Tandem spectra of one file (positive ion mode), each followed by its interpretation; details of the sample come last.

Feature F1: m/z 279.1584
149.023 100 C8H5O3+ (C8H18O lost)
279.157 39 C16H23O4+ precursor
137.096 13 C9H13O+ (C7H10O3 lost)
109.101 9 C8H13+ (C8H10O4 lost)
121.101 7 C9H13+ (C7H10O4 lost)
261.147 7
261.187 6
219.174 6
243.138 5 C16H19O2+ (2 H2O lost)
151.111 5 C10H15O+ (C6H8O3 lost)
Annotation: Ion C16H23O4+, likely [M+H]+ of C16H22O4; structure open. Likely class: Benzene and substituted derivatives. Estimated probability 0.93. Retention time: 458 s.
Possible structures for C16H22O4 [M+H]+ (probability): Dibutyl phthalate, CCCCOC(=O)c1ccccc1C(=O)OCCCC 0.11 | Diisobutyl phthalate, CC(C)COC(=O)c1ccccc1C(=O)OCC(C)C 0.04 | Octyl hydrogen phthalate, CCCCCCCCOC(=O)c1ccccc1C(=O)O 0.03 | none of these 0.82

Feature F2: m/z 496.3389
184.073 100 C5H15NO4P+
104.107 47 C5H14NO+
496.340 21 C24H51NO7P+ precursor
478.330 9 C24H49NO6P+ (H2O lost)
Annotation: Fragments are those of a lysophosphatidylcholine. Mass fits LPC 16:0, C24H50NO7P, as [M+H]+. Retention time: 467 s.

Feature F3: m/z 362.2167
99.044 100 C5H7O2+
97.065 76 C6H9O+
362.212 61
113.060 49 C6H9O2+
119.086 35 C9H11+
115.075 34 C6H11O2+
101.059 33 C5H9O2+
291.233 30
123.080 28 C8H11O+
95.085 26 C7H11+
Annotation: Best ion formula, uncertain: C17H32NO7+. Estimated probability 0.59. Retention time: 474 s.

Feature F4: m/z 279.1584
149.023 100 C8H5O3+ (C8H18O lost)
279.157 46 C16H23O4+ precursor
137.096 14 C9H13O+ (C7H10O3 lost)
109.101 9 C8H13+ (C8H10O4 lost)
261.149 8 C16H21O3+ (H2O lost)
261.221 8
261.185 7
123.080 7 C8H11O+ (C8H12O3 lost)
149.133 6 C11H17+ (C5H6O4 lost)
123.116 5 C9H15+ (C7H8O4 lost)
Annotation: Ion C16H23O4+, likely [M+H]+ of C16H22O4; structure open. Estimated probability 0.96. Retention time: 476 s.
Possible structures for C16H22O4 [M+H]+ (probability): Dibutyl phthalate, CCCCOC(=O)c1ccccc1C(=O)OCCCC 0.30 | Diisobutyl phthalate, CC(C)COC(=O)c1ccccc1C(=O)OCC(C)C 0.07 | MEHP, CCCCC(CC)COC(=O)c1ccccc1C(=O)O 0.06 | Octyl hydrogen phthalate, CCCCCCCCOC(=O)c1ccccc1C(=O)O 0.05 | none of these 0.52

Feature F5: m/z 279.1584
149.023 100 C8H5O3+ (C8H18O lost)
279.157 45 C16H23O4+ precursor
137.096 15 C9H13O+ (C7H10O3 lost)
261.222 7
109.101 7 C8H13+ (C8H10O4 lost)
261.181 6
149.133 6 C11H17+ (C5H6O4 lost)
151.112 6 C10H15O+ (C6H8O3 lost)
123.080 5 C8H11O+ (C8H12O3 lost)
219.138 5 C14H19O2+ (C2H4O2 lost)
Annotation: Ion C16H23O4+, likely [M+H]+ of C16H22O4; structure open. Estimated probability 0.96. Retention time: 512 s.
Possible structures for C16H22O4 [M+H]+ (probability): Dibutyl phthalate, CCCCOC(=O)c1ccccc1C(=O)OCCCC 0.30 | Diisobutyl phthalate, CC(C)COC(=O)c1ccccc1C(=O)OCC(C)C 0.07 | MEHP, CCCCC(CC)COC(=O)c1ccccc1C(=O)O 0.06 | Octyl hydrogen phthalate, CCCCCCCCOC(=O)c1ccccc1C(=O)O 0.05 | none of these 0.52

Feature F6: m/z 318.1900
99.044 100 C5H7O2+
157.086 53 C8H13O3+ (C7H15NO3 lost)
97.065 42 C6H9O+
115.075 39 C6H11O2+
318.188 16 C15H28NO6+ precursor
101.060 14 C5H9O2+
113.060 11 C6H9O2+
141.091 10 C8H13O2+ (C7H15NO4 lost)
123.080 9 C8H11O+ (C7H17NO5 lost)
109.065 7 C7H9O+
Annotation: Ion formula C15H28NO6+; adduct and structure open. Estimated probability 0.98. Retention time: 516 s.

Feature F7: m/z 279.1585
149.023 100 C8H5O3+ (C8H18O lost)
279.157 46 C16H23O4+ precursor
137.096 13 C9H13O+ (C7H10O3 lost)
109.101 7 C8H13+ (C8H10O4 lost)
123.081 7 C8H11O+ (C8H12O3 lost)
151.112 7 C10H15O+ (C6H8O3 lost)
261.221 6
219.174 5
261.186 5
123.117 5 C9H15+ (C7H8O4 lost)
Annotation: Ion C16H23O4+, likely [M+H]+ of C16H22O4; structure open. Estimated probability 0.90. Retention time: 521 s.
Possible structures for C16H22O4 [M+H]+ (probability): Dibutyl phthalate, CCCCOC(=O)c1ccccc1C(=O)OCCCC 0.11 | Diisobutyl phthalate, CC(C)COC(=O)c1ccccc1C(=O)OCC(C)C 0.04 | Octyl hydrogen phthalate, CCCCCCCCOC(=O)c1ccccc1C(=O)O 0.04 | none of these 0.81

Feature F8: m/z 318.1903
99.044 100 C5H7O2+
157.086 42 C8H13O3+ (C7H15NO3 lost)
97.065 39 C6H9O+
115.075 30 C6H11O2+
101.060 13 C5H9O2+
113.060 9 C6H9O2+
123.080 8 C8H11O+ (C7H17NO5 lost)
95.085 6 C7H11+
169.086 6 C9H13O3+ (C6H15NO3 lost)
109.064 6 C7H9O+
Annotation: Ion formula C15H28NO6+; adduct and structure open. Estimated probability 0.99. Retention time: 527 s.

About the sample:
Organism or sample type: Homo sapiens
Instrument: LTQ Orbitrap Velos
Preparation in this study: Lipids extracted from cell monolayers by chloroform/methanol (MPLEx); lipid phase analysed by LC-MS/MS on an LTQ Orbitrap Velos, positive mode.
Study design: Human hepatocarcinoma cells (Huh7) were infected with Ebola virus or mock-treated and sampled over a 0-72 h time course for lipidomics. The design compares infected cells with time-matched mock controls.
Sample: treatment: mock infection (no virus); material: hepatocarcinoma cell line cells; time: 8 h; method: lipidomics LC-MS/MS positive mode, LTQ Orbitrap Velos; extract: chloroform/methanol lipid phase (MPLEx)
Data set: Hepatocarcinoma cell line Lipidome response to Ebola (GNPS)
